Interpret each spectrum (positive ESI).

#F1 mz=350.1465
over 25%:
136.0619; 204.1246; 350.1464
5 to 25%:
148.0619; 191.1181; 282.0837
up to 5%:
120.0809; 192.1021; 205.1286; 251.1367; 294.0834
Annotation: Ion C15H20N5O5+, likely [M+H]+ of C15H19N5O5; structure open. Likely class: Purine nucleosides. Observed at 174 s.
Annotated peaks: 120.0809: C8H10N+; 136.0619: C5H6N5+; 148.0619: C6H6N5+; 191.1181: C11H15N2O+ loss of C4H5N3O4; 204.1246: C10H14N5+ loss of C5H6O5; 282.0837: C10H12N5O5+ loss of C5H8; 294.0834: C11H12N5O5+ loss of C4H8; 350.1464: precursor
Chance of each structure for C15H19N5O5 [M+H]+: CC(C)=CCNc1ncnc2c1ncn2C1OC(C(=O)O)C(O)C1O (in silico) (0.14); other (0.86)

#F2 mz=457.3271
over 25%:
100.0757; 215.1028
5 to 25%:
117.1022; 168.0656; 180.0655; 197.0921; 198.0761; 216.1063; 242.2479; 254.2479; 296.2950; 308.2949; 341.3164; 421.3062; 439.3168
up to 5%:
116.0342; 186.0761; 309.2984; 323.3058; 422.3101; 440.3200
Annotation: Ion C24H45N2O6+, likely [M+H]+ of C24H44N2O6; structure open. Observed at 444 s.
Annotated peaks: 100.0757: C5H10NO+; 117.1022: C5H13N2O+; 168.0656: C8H10NO3+; 180.0655: C9H10NO3+; 197.0921: C9H13N2O3+; 198.0761: C9H12NO4+; 215.1028: C9H15N2O4+; 242.2479: C15H32NO+; 254.2479: C16H32NO+; 296.2950: C19H38NO+ loss of C5H7NO5; 308.2949: C20H38NO+ loss of C4H7NO5; 341.3164: C20H41N2O2+ loss of C4H4O4; 421.3062: C24H41N2O4+ loss of 2 H2O; 439.3168: C24H43N2O5+ loss of H2O

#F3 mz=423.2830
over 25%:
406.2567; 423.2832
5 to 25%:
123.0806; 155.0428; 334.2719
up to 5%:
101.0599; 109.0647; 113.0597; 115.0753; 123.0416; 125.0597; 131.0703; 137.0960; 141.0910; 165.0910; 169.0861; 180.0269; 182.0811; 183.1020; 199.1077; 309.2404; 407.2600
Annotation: Ion C21H40N2NaO5+, likely [M+Na]+ of C21H40N2O5; structure open. Likely class: Carboxylic acids and derivatives. Observed at 442 s.
Annotated peaks: 101.0599: C5H9O2+; 109.0647: C7H9O+; 113.0597: C6H9O2+; 115.0753: C6H11O2+; 123.0416: C5H8NaO2+; 123.0806: C8H11O+; 125.0597: C7H9O2+; 131.0703: C6H11O3+; 137.0960: C9H13O+; 141.0910: C8H13O2+; 155.0428: C4H8N2NaO3+; 169.0861: C9H13O3+; 180.0269: C6H7NNaO4+; 182.0811: C9H12NO3+; 199.1077: C9H15N2O3+; 309.2404: C17H34NaO3+ loss of C4H6N2O2; 334.2719: C19H37NNaO2+ loss of C2H3NO3; 406.2567: C21H37NNaO5+ loss of NH3; 423.2832: precursor
Chance of each structure for C21H40N2O5 [M+Na]+: CCCCCCCCCCCCCCC(O)CC(=O)NC(CC(N)=O)C(=O)O (in silico) (0.08); other (0.92)

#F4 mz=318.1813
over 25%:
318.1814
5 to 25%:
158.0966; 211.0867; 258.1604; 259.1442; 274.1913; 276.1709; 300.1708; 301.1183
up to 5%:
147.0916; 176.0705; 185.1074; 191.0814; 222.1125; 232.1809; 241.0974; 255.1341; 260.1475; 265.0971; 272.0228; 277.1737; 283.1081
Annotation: Tentative composition C17H24N3O3+. Observed at 88 s.
Annotated peaks: 147.0916: C9H11N2+ loss of C8H13NO3; 158.0966: C11H12N+ loss of C6H12N2O3; 176.0705: C10H10NO2+ loss of C7H14N2O; 185.1074: C12H13N2+ loss of C5H11NO3; 191.0814: C10H11N2O2+ loss of C7H13NO; 222.1125: C12H16NO3+ loss of C5H8N2; 232.1809: C14H22N3+ loss of C3H2O3; 241.0974: C14H13N2O2+ loss of C3H11NO; 258.1604: C15H20N3O+ loss of C2H4O2; 259.1442: C15H19N2O2+ loss of C2H5NO; 274.1913: C16H24N3O+ loss of CO2; 276.1709: C15H22N3O2+ loss of C2H2O; 300.1708: C17H22N3O2+ loss of H2O; 318.1814: precursor

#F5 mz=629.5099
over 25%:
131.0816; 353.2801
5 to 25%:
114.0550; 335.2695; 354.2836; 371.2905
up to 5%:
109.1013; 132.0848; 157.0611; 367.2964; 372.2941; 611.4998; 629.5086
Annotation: Ion C35H69N2O7+, likely [M+H]+ of C35H68N2O7; structure open. Observed at 487 s.
Annotated peaks: 114.0550: C5H8NO2+; 131.0816: C5H11N2O2+; 335.2695: C20H35N2O2+; 353.2801: C20H37N2O3+; 371.2905: C20H39N2O4+; 629.5086: precursor

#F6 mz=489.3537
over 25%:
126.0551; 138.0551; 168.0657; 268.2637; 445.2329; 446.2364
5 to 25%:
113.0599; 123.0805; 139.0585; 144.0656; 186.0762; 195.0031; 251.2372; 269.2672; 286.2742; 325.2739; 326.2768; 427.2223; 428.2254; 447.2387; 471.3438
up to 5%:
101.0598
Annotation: Ion formula C25H49N2O7+; adduct and structure open. This ion alone may not settle the call. Observed at 426 s.
Annotated peaks: 101.0598: C5H9O2+; 113.0599: C6H9O2+; 123.0805: C8H11O+; 126.0551: C6H8NO2+; 138.0551: C7H8NO2+; 144.0656: C6H10NO3+; 168.0657: C8H10NO3+; 186.0762: C8H12NO4+; 251.2372: C17H31O+; 268.2637: C17H34NO+; 286.2742: C17H36NO2+; 325.2739: C20H37O3+ loss of C5H12N2O4; 471.3438: C25H47N2O6+ loss of H2O

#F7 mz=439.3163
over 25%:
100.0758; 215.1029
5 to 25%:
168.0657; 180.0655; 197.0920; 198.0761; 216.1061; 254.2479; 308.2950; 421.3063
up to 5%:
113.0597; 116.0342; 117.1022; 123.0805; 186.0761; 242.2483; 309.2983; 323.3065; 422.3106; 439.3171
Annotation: Tentative composition C24H43N2O5+. Observed at 445 s.
Annotated peaks: 100.0758: C5H10NO+; 168.0657: C8H10NO3+; 180.0655: C9H10NO3+; 197.0920: C9H13N2O3+; 198.0761: C9H12NO4+; 215.1029: C9H15N2O4+; 242.2483: C15H32NO+ loss of C9H11NO4; 254.2479: C16H32NO+ loss of C8H11NO4; 308.2950: C20H38NO+ loss of C4H5NO4; 421.3063: C24H41N2O4+ loss of H2O; 439.3171: precursor

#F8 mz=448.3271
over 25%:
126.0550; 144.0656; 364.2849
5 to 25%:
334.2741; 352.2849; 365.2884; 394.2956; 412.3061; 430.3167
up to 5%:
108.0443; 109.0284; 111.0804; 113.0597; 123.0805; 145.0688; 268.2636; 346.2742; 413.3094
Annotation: Ion C23H46NO7+, likely [M+H]+ of C23H45NO7; structure open. Observed at 423 s.
Annotated peaks: 126.0550: C6H8NO2+; 144.0656: C6H10NO3+; 334.2741: C21H36NO2+ loss of C2H10O5; 352.2849: C21H38NO3+ loss of C2H8O4; 364.2849: C22H38NO3+ loss of CH8O4; 394.2956: C23H40NO4+ loss of 3 H2O; 412.3061: C23H42NO5+ loss of 2 H2O; 430.3167: C23H44NO6+ loss of H2O

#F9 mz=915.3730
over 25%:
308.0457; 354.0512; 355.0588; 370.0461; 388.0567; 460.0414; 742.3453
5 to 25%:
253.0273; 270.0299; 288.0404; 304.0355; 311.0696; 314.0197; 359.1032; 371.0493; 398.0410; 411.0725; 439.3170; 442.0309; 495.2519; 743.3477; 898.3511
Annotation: No annotation. Observed at 421 s.

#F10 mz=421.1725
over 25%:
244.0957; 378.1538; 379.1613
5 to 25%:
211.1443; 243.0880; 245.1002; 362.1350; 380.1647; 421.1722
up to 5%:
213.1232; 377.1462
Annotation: Ion C19H25N4O7+, likely [M+H]+ of C19H24N4O7; structure open. Observed at 146 s.
Annotated peaks: 211.1443: C11H19N2O2+; 243.0880: C12H11N4O2+ loss of C7H14O5; 244.0957: C12H12N4O2+•; 362.1350: C17H20N3O6+ loss of C2H5NO; 379.1613: C17H23N4O6+ loss of C2H2O; 421.1722: precursor
Chance of each structure for C19H24N4O7 [M+H]+: CC(=O)N1c2cc(C)c(C)cc2N(CC(O)C(O)C(O)CO)c2[nH]c(=O)[nH]c(=O)c21 (in silico) (0.20); other (0.80)

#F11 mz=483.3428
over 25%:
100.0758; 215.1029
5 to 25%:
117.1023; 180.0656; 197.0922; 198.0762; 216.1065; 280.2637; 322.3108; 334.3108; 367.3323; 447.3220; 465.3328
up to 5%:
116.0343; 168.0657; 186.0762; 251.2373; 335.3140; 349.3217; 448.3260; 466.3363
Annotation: Ion formula C26H47N2O6+; adduct and structure open. Observed at 452 s.
Annotated peaks: 100.0758: C5H10NO+; 117.1023: C5H13N2O+; 168.0657: C8H10NO3+; 180.0656: C9H10NO3+; 197.0922: C9H13N2O3+; 198.0762: C9H12NO4+; 215.1029: C9H15N2O4+; 280.2637: C18H34NO+; 322.3108: C21H40NO+ loss of C5H7NO5; 334.3108: C22H40NO+ loss of C4H7NO5; 367.3323: C22H43N2O2+ loss of C4H4O4; 447.3220: C26H43N2O4+ loss of 2 H2O; 465.3328: C26H45N2O5+ loss of H2O

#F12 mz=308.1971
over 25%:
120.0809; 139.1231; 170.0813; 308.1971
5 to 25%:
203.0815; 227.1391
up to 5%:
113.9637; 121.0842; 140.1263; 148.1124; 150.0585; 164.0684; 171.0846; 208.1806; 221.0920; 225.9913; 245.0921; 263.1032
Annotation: Ion formula C16H26N3O3+; adduct and structure open. Observed at 73 s.
Annotated peaks: 120.0809: C8H10N+ loss of C8H16N2O3; 139.1231: C8H15N2+ loss of C8H11NO3; 170.0813: C8H12NO3+ loss of C8H14N2; 227.1391: C11H19N2O3+ loss of C5H7N; 308.1971: precursor

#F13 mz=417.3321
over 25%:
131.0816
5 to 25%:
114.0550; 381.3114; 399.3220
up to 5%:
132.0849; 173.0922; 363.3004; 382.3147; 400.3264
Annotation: Ion C22H45N2O5+, likely [M+H]+ of C22H44N2O5; structure open. Likely class: Carboxylic acids and derivatives. Observed at 386 s.
Annotated peaks: 114.0550: C5H8NO2+; 131.0816: C5H11N2O2+; 363.3004: C22H39N2O2+ loss of 3 H2O; 381.3114: C22H41N2O3+ loss of 2 H2O; 399.3220: C22H43N2O4+ loss of H2O

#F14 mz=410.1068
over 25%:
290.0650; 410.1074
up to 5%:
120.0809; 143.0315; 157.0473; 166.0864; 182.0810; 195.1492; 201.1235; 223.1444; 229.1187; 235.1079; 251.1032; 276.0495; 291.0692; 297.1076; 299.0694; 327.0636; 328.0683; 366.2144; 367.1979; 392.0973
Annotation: Ion C17H17N5NaO6+, likely [M+Na]+ of C17H17N5O6; structure open. Likely class: Pteridines and derivatives. Observed at 113 s.
Annotated peaks: 143.0315: C4H8NaO4+; 251.1032: C12H15N2O4+ loss of C5H2N3NaO2; 290.0650: C13H9N5NaO2+ loss of C4H8O4; 410.1074: precursor
Chance of each structure for C17H17N5O6 [M+Na]+: Cc1cc2nc3c(=O)[nH]c(=O)nc-3n(CC(O)C(O)C(O)CO)c2cc1C#N (0.11); other (0.89)

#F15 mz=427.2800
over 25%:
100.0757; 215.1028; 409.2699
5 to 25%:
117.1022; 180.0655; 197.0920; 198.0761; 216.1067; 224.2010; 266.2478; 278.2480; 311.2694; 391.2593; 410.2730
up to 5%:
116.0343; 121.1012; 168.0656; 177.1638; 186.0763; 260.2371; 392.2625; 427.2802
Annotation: Tentative composition C22H39N2O6+. Observed at 382 s.
Annotated peaks: 100.0757: C5H10NO+; 117.1022: C5H13N2O+; 121.1012: C9H13+; 177.1638: C13H21+; 180.0655: C9H10NO3+; 197.0920: C9H13N2O3+; 198.0761: C9H12NO4+; 215.1028: C9H15N2O4+; 224.2010: C14H26NO+; 266.2478: C17H32NO+ loss of C5H7NO5; 278.2480: C18H32NO+ loss of C4H7NO5; 311.2694: C18H35N2O2+ loss of C4H4O4; 391.2593: C22H35N2O4+ loss of 2 H2O; 409.2699: C22H37N2O5+ loss of H2O; 427.2802: precursor

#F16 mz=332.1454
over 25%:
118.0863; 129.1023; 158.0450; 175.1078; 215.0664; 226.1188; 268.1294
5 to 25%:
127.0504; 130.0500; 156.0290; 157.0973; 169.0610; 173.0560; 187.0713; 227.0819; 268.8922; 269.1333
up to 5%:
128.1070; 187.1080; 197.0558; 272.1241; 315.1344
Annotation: Ion C13H22N3O7+, likely [M+H]+ of C13H21N3O7; structure open. Observed at 54 s.
Annotated peaks: 118.0863: C5H12NO2+; 127.0504: C5H7N2O2+; 129.1023: C6H13N2O+; 130.0500: C5H8NO3+; 156.0290: C6H6NO4+ loss of C7H16N2O3; 157.0973: C7H13N2O2+ loss of C6H9NO5; 158.0450: C6H8NO4+ loss of C7H14N2O3; 169.0610: C7H9N2O3+ loss of C6H13NO4; 173.0560: C6H9N2O4+ loss of C7H13NO3; 175.1078: C7H15N2O3+ loss of C6H7NO4; 187.0713: C7H11N2O4+ loss of C6H11NO3; 197.0558: C8H9N2O4+ loss of C5H13NO3; 215.0664: C8H11N2O5+ loss of C5H11NO2; 226.1188: C10H16N3O3+ loss of C3H6O4; 268.1294: C12H18N3O4+ loss of CH2O2 + H2O; 272.1241: C11H18N3O5+ loss of C2H4O2
Chance of each structure for C13H21N3O7 [M+H]+: CC(=O)NC(CC(=O)O)C(=O)NCC(=O)NC(C(=O)O)C(C)C (in silico) (0.12); other (0.88)

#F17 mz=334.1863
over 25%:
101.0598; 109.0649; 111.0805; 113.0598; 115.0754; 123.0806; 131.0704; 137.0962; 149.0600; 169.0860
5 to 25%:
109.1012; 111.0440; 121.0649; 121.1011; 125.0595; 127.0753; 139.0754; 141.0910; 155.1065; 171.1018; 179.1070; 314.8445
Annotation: Ion C15H28NO7+, likely [M+NH4]+ of C15H24O7; structure open. Observed at 267 s.
Annotated peaks: 101.0598: C5H9O2+; 109.0649: C7H9O+; 109.1012: C8H13+; 111.0440: C6H7O2+; 111.0805: C7H11O+; 113.0598: C6H9O2+; 115.0754: C6H11O2+; 121.0649: C8H9O+; 121.1011: C9H13+; 123.0806: C8H11O+; 125.0595: C7H9O2+; 127.0753: C7H11O2+; 131.0704: C6H11O3+; 137.0962: C9H13O+ loss of C6H15NO6; 139.0754: C8H11O2+ loss of C7H17NO5; 141.0910: C8H13O2+ loss of C7H15NO5; 149.0600: C9H9O2+ loss of C6H19NO5; 155.1065: C9H15O2+ loss of C6H13NO5; 169.0860: C9H13O3+ loss of C6H15NO4; 171.1018: C9H15O3+ loss of C6H13NO4; 179.1070: C11H15O2+ loss of C4H13NO5

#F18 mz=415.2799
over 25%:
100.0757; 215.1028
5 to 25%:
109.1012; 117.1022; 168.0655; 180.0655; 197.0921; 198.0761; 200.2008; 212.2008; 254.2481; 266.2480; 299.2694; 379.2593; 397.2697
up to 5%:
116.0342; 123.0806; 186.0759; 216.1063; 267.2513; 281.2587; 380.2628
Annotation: Ion C21H39N2O6+, likely [M+H]+ of C21H38N2O6; structure open. Observed at 382 s.
Annotated peaks: 100.0757: C5H10NO+; 109.1012: C8H13+; 117.1022: C5H13N2O+; 123.0806: C8H11O+; 168.0655: C8H10NO3+; 180.0655: C9H10NO3+; 197.0921: C9H13N2O3+; 198.0761: C9H12NO4+; 200.2008: C12H26NO+; 212.2008: C13H26NO+; 215.1028: C9H15N2O4+; 254.2481: C16H32NO+ loss of C5H7NO5; 266.2480: C17H32NO+ loss of C4H7NO5; 299.2694: C17H35N2O2+ loss of C4H4O4; 379.2593: C21H35N2O4+ loss of 2 H2O; 397.2697: C21H37N2O5+ loss of H2O

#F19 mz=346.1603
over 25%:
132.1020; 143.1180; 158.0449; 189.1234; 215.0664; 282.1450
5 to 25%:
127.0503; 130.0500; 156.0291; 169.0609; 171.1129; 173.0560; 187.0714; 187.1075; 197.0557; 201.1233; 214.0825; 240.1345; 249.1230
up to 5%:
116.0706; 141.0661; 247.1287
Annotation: Ion C14H24N3O7+, likely [M+H]+ of C14H23N3O7; structure open. Likely class: Polypeptides. Observed at 116 s.
Annotated peaks: 116.0706: C5H10NO2+; 127.0503: C5H7N2O2+; 130.0500: C5H8NO3+; 132.1020: C6H14NO2+; 141.0661: C6H9N2O2+; 143.1180: C7H15N2O+; 156.0291: C6H6NO4+ loss of C8H18N2O3; 158.0449: C6H8NO4+ loss of C8H16N2O3; 169.0609: C7H9N2O3+ loss of C7H15NO4; 171.1129: C8H15N2O2+ loss of C6H9NO5; 173.0560: C6H9N2O4+ loss of C8H15NO3; 187.0714: C7H11N2O4+ loss of C7H13NO3; 187.1075: C8H15N2O3+ loss of C6H9NO4; 189.1234: C8H17N2O3+ loss of C6H7NO4; 197.0557: C8H9N2O4+ loss of C6H15NO3; 201.1233: C9H17N2O3+ loss of C5H7NO4; 214.0825: C8H12N3O4+ loss of C6H12O3; 215.0664: C8H11N2O5+ loss of C6H13NO2; 240.1345: C11H18N3O3+ loss of C3H6O4; 247.1287: C10H19N2O5+ loss of C4H5NO2; 249.1230: C13H17N2O3+ loss of CH7NO4; 282.1450: C13H20N3O4+ loss of CH2O2 + H2O

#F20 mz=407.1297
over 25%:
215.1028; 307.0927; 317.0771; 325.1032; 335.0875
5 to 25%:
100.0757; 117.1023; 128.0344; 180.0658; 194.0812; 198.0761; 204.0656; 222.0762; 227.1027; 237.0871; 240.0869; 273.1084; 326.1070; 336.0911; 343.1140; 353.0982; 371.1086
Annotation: Ion C15H23N2O11+, likely [M+H]+ of C15H22N2O11; structure open. Observed at 46 s.
Annotated peaks: 100.0757: C5H10NO+; 117.1023: C5H13N2O+; 128.0344: C5H6NO3+; 180.0658: C9H10NO3+; 194.0812: C10H12NO3+; 198.0761: C9H12NO4+; 204.0656: C11H10NO3+; 215.1028: C9H15N2O4+ loss of C6H8O7; 222.0762: C11H12NO4+ loss of C4H11NO7; 227.1027: C10H15N2O4+ loss of C5H8O7; 237.0871: C11H13N2O4+ loss of C4H10O7; 240.0869: C11H14NO5+ loss of C4H9NO6; 273.1084: C11H17N2O6+ loss of C4H6O5; 307.0927: C14H15N2O6+ loss of CH8O5; 317.0771: C15H13N2O6+ loss of H10O5; 325.1032: C14H17N2O7+ loss of CH6O4; 335.0875: C15H15N2O7+ loss of H8O4; 343.1140: C14H19N2O8+ loss of CH2O2 + H2O; 353.0982: C15H17N2O8+ loss of 3 H2O; 371.1086: C15H19N2O9+ loss of 2 H2O

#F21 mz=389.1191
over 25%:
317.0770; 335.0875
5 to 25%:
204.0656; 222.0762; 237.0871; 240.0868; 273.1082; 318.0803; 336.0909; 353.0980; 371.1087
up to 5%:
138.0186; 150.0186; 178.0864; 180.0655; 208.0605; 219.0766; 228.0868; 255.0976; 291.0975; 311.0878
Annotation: Ion C15H21N2O10+, likely [M+H]+ of C15H20N2O10; structure open. Observed at 69 s.
Annotated peaks: 150.0186: C7H4NO3+; 204.0656: C11H10NO3+ loss of C4H11NO7; 222.0762: C11H12NO4+ loss of C4H9NO6; 237.0871: C11H13N2O4+ loss of C4H8O6; 240.0868: C11H14NO5+ loss of C4H7NO5; 255.0976: C11H15N2O5+ loss of C4H6O5; 273.1082: C11H17N2O6+ loss of C4H4O4; 317.0770: C15H13N2O6+ loss of H8O4; 335.0875: C15H15N2O7+ loss of 3 H2O; 353.0980: C15H17N2O8+ loss of 2 H2O; 371.1087: C15H19N2O9+ loss of H2O

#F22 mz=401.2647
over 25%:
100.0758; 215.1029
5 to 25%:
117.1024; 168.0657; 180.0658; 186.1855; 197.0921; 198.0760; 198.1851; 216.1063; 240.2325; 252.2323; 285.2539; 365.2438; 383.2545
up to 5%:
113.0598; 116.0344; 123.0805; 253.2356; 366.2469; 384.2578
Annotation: Ion C20H37N2O6+, likely [M+H]+ of C20H36N2O6; structure open. Observed at 353 s.
Annotated peaks: 100.0758: C5H10NO+; 117.1024: C5H13N2O+; 168.0657: C8H10NO3+; 180.0658: C9H10NO3+; 186.1855: C11H24NO+; 197.0921: C9H13N2O3+; 198.0760: C9H12NO4+; 198.1851: C12H24NO+; 215.1029: C9H15N2O4+ loss of C11H22O2; 240.2325: C15H30NO+ loss of C5H7NO5; 252.2323: C16H30NO+ loss of C4H7NO5; 285.2539: C16H33N2O2+ loss of C4H4O4; 365.2438: C20H33N2O4+ loss of 2 H2O; 383.2545: C20H35N2O5+ loss of H2O

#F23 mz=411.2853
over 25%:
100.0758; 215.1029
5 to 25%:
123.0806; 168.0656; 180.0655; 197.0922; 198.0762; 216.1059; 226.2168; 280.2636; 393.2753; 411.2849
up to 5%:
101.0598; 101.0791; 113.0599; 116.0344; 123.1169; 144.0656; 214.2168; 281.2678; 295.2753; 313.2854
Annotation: Tentative composition C22H39N2O5+. Observed at 410 s.
Annotated peaks: 100.0758: C5H10NO+; 123.0806: C8H11O+; 168.0656: C8H10NO3+; 180.0655: C9H10NO3+; 197.0922: C9H13N2O3+; 198.0762: C9H12NO4+; 215.1029: C9H15N2O4+ loss of C13H24O; 226.2168: C14H28NO+ loss of C8H11NO4; 280.2636: C18H34NO+ loss of C4H5NO4; 393.2753: C22H37N2O4+ loss of H2O; 411.2849: precursor

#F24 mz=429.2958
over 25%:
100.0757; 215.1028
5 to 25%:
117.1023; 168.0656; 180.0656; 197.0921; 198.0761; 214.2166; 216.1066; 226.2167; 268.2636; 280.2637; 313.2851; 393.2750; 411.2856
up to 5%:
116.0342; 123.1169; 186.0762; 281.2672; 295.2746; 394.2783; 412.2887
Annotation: Ion C22H41N2O6+, likely [M+H]+ of C22H40N2O6; structure open. Observed at 410 s.
Annotated peaks: 100.0757: C5H10NO+; 117.1023: C5H13N2O+; 168.0656: C8H10NO3+; 180.0656: C9H10NO3+; 197.0921: C9H13N2O3+; 198.0761: C9H12NO4+; 214.2166: C13H28NO+; 215.1028: C9H15N2O4+; 226.2167: C14H28NO+; 268.2636: C17H34NO+ loss of C5H7NO5; 280.2637: C18H34NO+ loss of C4H7NO5; 313.2851: C18H37N2O2+ loss of C4H4O4; 393.2750: C22H37N2O4+ loss of 2 H2O; 411.2856: C22H39N2O5+ loss of H2O

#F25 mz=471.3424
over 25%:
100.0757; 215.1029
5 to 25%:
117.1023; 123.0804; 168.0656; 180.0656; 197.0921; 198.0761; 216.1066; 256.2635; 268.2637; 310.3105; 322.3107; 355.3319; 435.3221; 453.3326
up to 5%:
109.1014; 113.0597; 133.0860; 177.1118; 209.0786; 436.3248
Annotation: Ion C25H47N2O6+, likely [M+H]+ of C25H46N2O6; structure open. Observed at 459 s.
Annotated peaks: 100.0757: C5H10NO+; 109.1014: C8H13+; 117.1023: C5H13N2O+; 123.0804: C8H11O+; 168.0656: C8H10NO3+; 180.0656: C9H10NO3+; 197.0921: C9H13N2O3+; 198.0761: C9H12NO4+; 215.1029: C9H15N2O4+; 256.2635: C16H34NO+; 268.2637: C17H34NO+; 310.3105: C20H40NO+ loss of C5H7NO5; 322.3107: C21H40NO+ loss of C4H7NO5; 355.3319: C21H43N2O2+ loss of C4H4O4; 435.3221: C25H43N2O4+ loss of 2 H2O; 453.3326: C25H45N2O5+ loss of H2O

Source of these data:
Organism: Chryseobacterium sp. YR485
Acquired on: Q Exactive
Study design: Bacterial isolates from Populus trees were each grown in R2A medium, and their culture supernatants were profiled by LC-MS/MS. The study surveys the metabolite output of 153 isolates, with culture medium blanks as controls.
This injection: material: culture supernatant; method: C18 reverse phase, positive mode, Q Exactive; medium: R2A; strain: Chryseobacterium sp. YR485; extract: methanol-water (1:1)
Dataset: Populus trees 153 microbial isolates
Tags: Populus tree, Plant-microbiome
